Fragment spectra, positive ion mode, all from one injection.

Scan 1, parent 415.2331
strong (>30%): 177.128 [C12H17O+] 217.158 [C15H21O+] 235.169 [C15H23O2+]
medium (5-30%): 85.029 [C4H5O2+] 111.081 [C7H11O+] 119.085 [C9H11+] 121.101 [C9H13+] 133.100 [C10H13+] 135.081 [C9H11O+] 147.081 [C10H11O+] 147.116 [C11H15+] 159.116 [C12H15+] 161.097 [C11H13O+] 161.133 [C12H17+] 175.113 [C12H15O+] 175.148 [C13H19+] 178.130 189.164 [C14H21+] 205.159 [C14H21O+] 215.143 [C15H19O+] 218.162 236.173 249.131 253.179 [C15H25O3+]
weak (<5%): 127.039 [C6H7O3+] 137.096 [C9H13O+] 145.050 [C6H9O4+] 145.100 163.112 165.092 173.132 [C13H17+] 187.150 199.148 219.174 254.186 378.176
Result: C21H35O8+; most likely C21H34O8 as [M+H]+. No structure assigned. Class: Prenol lipids. Confidence 0.98. RT 3.7 min.

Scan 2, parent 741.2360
strong (>30%): 741.237 [C40H31F2N8O5+ (precursor)]
medium (5-30%): 398.088 [C21H12N5O4+] 455.110 512.131 569.152 570.157 713.244 [C39H31F2N8O4+] 714.244 739.243
weak (<5%): 201.030 294.052 341.063 370.089 382.091 390.095 399.096 415.110 427.110 456.121 484.125 510.139 541.108 541.155 542.162 552.149 567.143 568.174 571.157 584.167 586.177 636.188 [C35H24N8O5+•] 664.187 666.213 681.210 715.247 723.227 [C40H29F2N8O4+]
Result: Level 4: C40H30F2N8O5 | [M+H]+. RT 2.4 min.

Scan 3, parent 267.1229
strong (>30%): 135.044 [C8H7O2+] 139.039 [C7H7O3+] 147.044 [C9H7O2+] 189.091 [C12H13O2+] 207.102 [C12H15O3+]
medium (5-30%): 123.044 [C7H7O2+] 127.039 [C6H7O3+] 136.047 140.043 147.081 [C10H11O+] 149.060 [C9H9O2+] 161.060 [C10H9O2+] 161.096 [C11H13O+] 171.081 [C12H11O+] 177.055 [C10H9O3+] 189.055 [C11H9O3+] 190.094
weak (<5%): 107.049 133.064 148.047 190.058 208.104 231.101 [C14H15O3+]
Result: Ion formula C14H19O5+; adduct and structure open. Confidence 0.99. RT 3.6 min.

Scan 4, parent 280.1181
strong (>30%): 145.028 [C9H5O2+] 177.055 [C10H9O3+]
medium (5-30%): 117.033 [C8H5O+] 146.032 149.060 [C9H9O2+] 178.058
weak (<5%): 134.036 137.060 [C8H9O2+]
Result: Ion formula C14H18NO5+; adduct and structure open. Confidence 1.00. RT 3.6 min.

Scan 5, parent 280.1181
strong (>30%): 145.028 [C9H5O2+] 177.055 [C10H9O3+]
medium (5-30%): 117.033 [C8H5O+] 146.031 149.060 [C9H9O2+] 178.058
weak (<5%): 89.039 134.036
Result: Ion formula C14H18NO5+; adduct and structure open. Confidence 1.00. RT 3.3 min.

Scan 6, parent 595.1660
strong (>30%): 325.071 [C18H13O6+] 337.071 [C19H13O6+] 349.071 355.081 [C19H15O7+] 379.082 391.082 403.081 409.092 421.092 427.102 [C22H19O9+] 439.103 457.112 [C23H21O10+] 481.113 [C25H21O10+]
medium (5-30%): 295.060 [C17H11O5+] 307.060 [C18H11O5+] 326.074 338.074 356.084 361.071 365.102 [C21H17O6+] 380.085 392.086 410.096 422.095 428.107 440.105 445.096 458.116 463.103 [C25H19O9+] 475.119 499.123 [C25H23O11+] 505.113 511.123 [C26H23O11+] 523.123 [C27H23O11+] 541.135 [C27H25O12+] 559.145 [C27H27O13+]
Result: Vicenin 2, C27H30O15, [M+H]+, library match (level 2). SMILES O=c1cc(-c2ccc(O)cc2)oc2c(C3OC(CO)C(O)C(O)C3O)c(O)c(C3OC(CO)C(O)C(O)C3O)c(O)c12 Could also be 5,7-dihydroxy-3-(4-hydroxyphenyl)-6,8-bis[3,4,5-trihydroxy-6-(hydroxymethyl)oxan-2-yl]chromen-4-one (O=c1c(-c2ccc(O)cc2)coc2c(C3OC(CO)C(O)C(O)C3O)c(O)c(C3OC(CO)C(O)C(O)C3O)c(O)c12). Compound class: Phenylpropanoids and polyketides > Flavonoids. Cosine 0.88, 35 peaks. RT 3.4 min.

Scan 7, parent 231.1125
strong (>30%): 143.073 [C10H9N+•] 158.096 [C11H12N+]
medium (5-30%): 118.065 [C8H8N+] 130.065 [C9H8N+ indolylmethyl (quinolinium)] 144.079 146.060 [C9H8NO+] 154.065 [C11H8N+] 156.081 [C11H10N+] 157.088 [C11H11N+•] 159.100 168.081 [C12H10N+] 169.084
weak (<5%): 167.073 170.093 188.070 214.088
Result: Neutral formula C13H14N2O2 ([M+H]+); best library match Tetrahydroharman-3-carboxylic acid, SMILES CC1NC(C(=O)O)Cc2c1[nH]c1ccccc21. Isomers are not excluded. RT 2.6 min.

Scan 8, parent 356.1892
strong (>30%): 217.159 [C15H21O+]
medium (5-30%): 111.026 [C6H7S+] 111.081 [C7H11O+] 119.085 [C9H11+] 121.102 [C9H13+] 125.042 [C7H9S+] 133.102 [C10H13+] 137.096 [C9H13O+] 145.101 [C11H13+] 147.081 [C10H11O+] 147.117 [C11H15+] 157.101 [C12H13+] 159.117 [C12H15+] 161.096 [C11H13O+] 173.096 [C12H13O+] 173.133 [C13H17+] 175.112 [C12H15O+] 175.149 [C13H19+] 177.127 [C12H17O+] 187.148 [C14H19+] 199.148 [C15H19+] 215.143 [C15H19O+] 218.162 231.120 [C15H19S+] 249.131 [C15H21OS+] 321.152 [C18H25O3S+] 338.178 [C18H28NO3S+]
weak (<5%): 105.070 [C8H9+] 107.086 [C8H11+] 131.086 [C10H11+] 135.080 [C9H11O+] 171.117 [C13H15+] 189.164 [C14H21+] 191.089 [C12H15S+] 197.133 [C15H17+] 216.149
Result: Ion formula C18H30NO4S+; adduct and structure open. Confidence 0.93. RT 3.6 min.

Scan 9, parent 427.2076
strong (>30%): 177.054 [C10H9O3+]
medium (5-30%): 145.027 [C9H5O2+] 167.118 [C9H15N2O+] 178.057 239.125 343.166 [C19H23N2O4+] 373.173
weak (<5%): 150.093 197.129 217.118 [C9H17N2O4+] 241.144 248.129 277.158 344.169
Result: C20H31N2O8+; most likely C20H30N2O8 as [M+H]+. No structure assigned. Confidence 0.93. RT 2.3 min.
Candidates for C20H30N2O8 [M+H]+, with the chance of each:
- COc1cc(C=CC(=O)NCCCCNCC(=O)C(O)C(O)C(O)CO)ccc1O (in silico): 0.21
- not listed: 0.79

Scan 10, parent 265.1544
strong (>30%): 145.028 [C9H5O2+] 177.054 [C10H9O3+ feruloyl acylium]
medium (5-30%): 117.034 [C8H5O+] 120.078 146.032 149.060 [C9H9O2+] 178.057
weak (<5%): 121.028
Result: [M+H]+, C14H20N2O3, COc1cc(C=CC(=O)NCCCCN)ccc1O, Feruloylputrescine [level 2]. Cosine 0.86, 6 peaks. RT 2.3 min.

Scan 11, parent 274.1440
strong (>30%): 172.076 [C11H10NO+] 202.087 [C12H12NO2+] 256.133 [C16H18NO2+]
medium (5-30%): 144.081 [C10H10N+] 173.079 203.090 224.107 [C15H14NO+] 226.086 [C14H12NO2+] 257.136 274.144 [C16H20NO3+ (precursor)]
weak (<5%): 174.090 176.072 216.102 [C13H14NO2+] 227.090 241.109
Result: C16H20NO3+; most likely C16H19NO3 as [M+H]+. No structure assigned. Class: Quinolines and derivatives. Confidence 0.93. RT 3.2 min.
Candidates, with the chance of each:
- COc1c(CC2OC2(C)C)c(=O)n(C)c2ccccc12 as [M+H]+: 0.14
- Edulinine, COc1c(CC(O)C(C)(C)O)c(=O)n(C)c2ccccc12 as [M+H-H2O]+: 0.11
- Orijanone, COc1c(CC(=O)C(C)C)c(=O)n(C)c2ccccc12 as [M+H]+: 0.11
- COc1c2c(nc3c(C)cccc13)OC(C(C)(C)O)C2 as [M+H]+ (in silico): 0.06
- not listed: 0.58

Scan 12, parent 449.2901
strong (>30%): 95.086 [C7H11+] 123.080 [C8H11O+] 149.096 [C10H13O+] 207.138 [C13H19O2+]
medium (5-30%): 113.060 [C6H9O2+] 119.085 [C9H11+] 121.101 [C9H13+] 124.084 135.117 [C10H15+] 147.117 [C11H15+] 151.075 [C9H11O2+] 151.148 [C11H19+] 161.132 [C12H17+] 163.111 [C11H15O+] 165.128 [C11H17O+] 179.143 [C12H19O+] 189.128 [C13H17O+] 208.141
weak (<5%): 96.089 107.086 123.117 137.095 141.091 150.099 225.148 [C13H21O3+]
Result: Ion formula C26H41O6+; adduct and structure open. Confidence 0.97. RT 3.4 min.

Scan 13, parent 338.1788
strong (>30%): 217.159 [C15H21O+]
medium (5-30%): 111.026 [C6H7S+] 111.081 [C7H11O+] 119.086 [C9H11+] 121.101 [C9H13+] 133.101 [C10H13+] 135.080 [C9H11O+] 137.096 [C9H13O+] 145.101 [C11H13+] 147.080 [C10H11O+] 147.117 [C11H15+] 157.101 [C12H13+] 159.117 [C12H15+] 161.097 [C11H13O+] 171.117 [C13H15+] 173.097 [C12H13O+] 173.132 [C13H17+] 175.112 [C12H15O+] 175.148 [C13H19+] 177.127 [C12H17O+] 187.147 [C14H19+] 199.148 [C15H19+] 202.136 215.143 [C15H19O+] 216.149 218.162 231.121 249.130 [C15H21OS+] 290.176 [C17H24NO3+] 321.151 [C18H25O3S+] 338.180 [C18H28NO3S+ (precursor)]
weak (<5%): 105.070 [C8H9+] 107.049 [C7H7O+] 107.085 [C8H11+] 125.042 [C7H9S+] 197.133 [C15H17+]
Result: Ion formula C18H28NO3S+; adduct and structure open. Confidence 0.98. RT 3.6 min.

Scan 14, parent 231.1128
strong (>30%): 143.073 [C10H9N+•] 158.097 [C11H12N+]
medium (5-30%): 130.064 [C9H8N+ indolylmethyl (quinolinium)] 144.078 146.061 [C9H8NO+] 154.064 [C11H8N+] 156.081 [C11H10N+] 157.088 159.101 168.080 [C12H10N+] 169.086
weak (<5%): 118.064 167.074 188.070 [C11H10NO2+] 214.089
Result: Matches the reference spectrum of Tetrahydroharman-3-carboxylic acid. Formula C13H14N2O2, ion [M+H]+, structure CC1NC(C(=O)O)Cc2c1[nH]c1ccccc21. No standard was run, so an isomer is possible. RT 2.6 min.

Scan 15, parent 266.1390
strong (>30%): 117.034 [C8H5O+] 145.028 [C9H5O2+] 177.055 [C10H9O3+]
medium (5-30%): 146.031 149.060 [C9H9O2+] 178.058
weak (<5%): 89.039 [C7H5+] 134.036
Result: Ion formula C14H20NO4+; adduct and structure open. Confidence 1.00. RT 3.2 min.

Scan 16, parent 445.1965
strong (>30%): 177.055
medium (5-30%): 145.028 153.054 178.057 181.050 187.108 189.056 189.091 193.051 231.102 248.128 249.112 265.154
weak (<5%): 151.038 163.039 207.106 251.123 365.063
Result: Unknown. RT 3.5 min.

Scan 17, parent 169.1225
strong (>30%): 123.081 [C8H11O+]
medium (5-30%): 67.055 [C5H7+] 79.054 [C6H7+] 81.070 [C6H9+] 85.065 [C5H9O+] 91.054 [C7H7+] 93.069 [C7H9+] 95.050 95.086 [C7H11+] 105.047 105.070 [C8H9+] 107.049 [C7H7O+] 107.084 108.057 [C7H8O+•] 109.065 [C7H9O+] 109.102 [C8H13+] 111.081 [C7H11O+] 119.061 121.065 [C8H9O+] 121.102 [C9H13+] 123.116 [C9H15+] 133.077 133.099 139.112 [C9H15O+] 151.112 [C10H15O+] 169.120
weak (<5%): 69.034 [C4H5O+] 97.065 [C6H9O+] 103.054 106.075 115.055 122.071 136.088 141.071 152.116
Result: C10H17O2+; most likely C10H16O2 as [M+H]+. No structure assigned. Confidence 0.92. RT 3.6 min.
Candidates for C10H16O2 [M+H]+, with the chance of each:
- 4-(hydroxymethyl)-3,5,5-trimethylcyclohex-2-en-1-one, CC1=CC(=O)CC(C)(C)C1CO: 0.35
- 5-(hydroxymethyl)-2,3,4,4-tetramethylcyclopent-2-en-1-one, CC1=C(C)C(C)(C)C(CO)C1=O: 0.04
- CC(C)C1=CC(=O)C(C)C1CO: 0.03
- not listed: 0.58

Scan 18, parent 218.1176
strong (>30%): 159.068 [C10H9NO+•] 173.084 [C11H11NO+•] 174.091 [C11H12NO+] 218.118 [C13H16NO2+ (precursor)]
medium (5-30%): 131.075 132.081 [C9H10N+] 146.097 [C10H12N+] 157.100 158.059 175.094 200.108
weak (<5%): 105.070 [C8H9+] 130.068 131.050 143.085 144.089 145.099
Result: C13H16NO2+; most likely C13H15NO2 as [M+H]+. No structure assigned. Confidence 0.95. RT 3.0 min.
Candidates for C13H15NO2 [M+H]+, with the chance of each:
- CC(O)Cc1cc(=O)c2ccccc2n1C (in silico): 0.16
- not listed: 0.84

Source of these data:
Source given for the study: food metagenome
Acquired on: maXis
Method: dilution 1x
Material: mold of outer skin of polluted orange
Extract: ethanol
Data set: GFOP - Food - Plate16 fruit/veg
Accession: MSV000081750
